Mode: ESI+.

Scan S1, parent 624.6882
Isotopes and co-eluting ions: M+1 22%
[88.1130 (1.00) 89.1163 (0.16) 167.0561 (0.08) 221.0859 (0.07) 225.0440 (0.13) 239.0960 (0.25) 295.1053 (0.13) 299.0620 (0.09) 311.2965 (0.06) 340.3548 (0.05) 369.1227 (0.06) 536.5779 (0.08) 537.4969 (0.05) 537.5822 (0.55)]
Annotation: Unknown. Elutes at 865 s. Collision energy 25.

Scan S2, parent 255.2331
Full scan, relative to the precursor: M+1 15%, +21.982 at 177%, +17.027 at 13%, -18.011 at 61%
[81.0705 (0.97)(C6H9+ loss of C10H22O2) 83.0861 (0.65)(C6H11+ loss of C10H20O2) 95.0863 (1.00)(C7H11+ loss of C9H20O2) 97.1019 (0.59)(C7H13+ loss of C9H18O2) 98.9849 (0.64) 107.0864 (0.54)(C8H11+ loss of C8H20O2) 109.1021 (0.54)(C8H13+ loss of C8H18O2) 111.0447 (0.51) 111.0814 (0.51)(C7H11O+ loss of C9H20O) 121.1019 (0.61)(C9H13+ loss of C7H18O2) 135.1174 (0.87)(C10H15+ loss of C6H16O2) 153.1279 (0.46)(C10H17O+ loss of C6H14O) 163.1485 (0.52) 219.1387 (0.49) 219.2114 (0.91) 237.1859 (0.72) 237.2227 (0.52)(C16H29O+ loss of H2O) 255.2327 (0.88)(precursor)]
Annotation: Composition C16H31O2+; not identified further. Elutes at 863 s. Collision energy 25.

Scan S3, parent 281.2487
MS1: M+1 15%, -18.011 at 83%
[81.0709 (0.97)(C6H9+) 82.9458 (0.59) 83.0865 (0.98)(C6H11+ loss of C12H22O2) 95.0865 (1.00)(C7H11+ loss of C11H22O2) 97.1020 (0.79)(C7H13+ loss of C11H20O2) 109.1019 (0.75)(C8H13+ loss of C10H20O2) 111.1173 (0.35)(C8H15+ loss of C10H18O2) 119.0862 (0.27)(C9H11+ loss of C9H22O2) 121.1017 (0.33)(C9H13+ loss of C9H20O2) 123.1176 (0.44)(C9H15+ loss of C9H18O2) 133.1020 (0.52)(C10H13+ loss of C8H20O2) 147.1173 (0.34)(C11H15+ loss of C7H18O2) 151.0291 (0.29) 151.1123 (0.32)(C10H15O+ loss of C8H18O) 161.1328 (0.29) 245.2272 (0.88) 263.2008 (0.30) 263.2377 (0.47)]
Annotation: Composition C18H33O2+; not identified further. Likely class: Fatty Acyls. Elutes at 865 s. Collision energy 25.

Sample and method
Sample origin: Mus musculus
Acquired on: Thermo Q Exactive Plus Orbitrap
Time: 16 weeks
Material: liver
Method: positive mode, reversed phase C18
Treatment: high-fat diet
Genotype: wild type
Sample: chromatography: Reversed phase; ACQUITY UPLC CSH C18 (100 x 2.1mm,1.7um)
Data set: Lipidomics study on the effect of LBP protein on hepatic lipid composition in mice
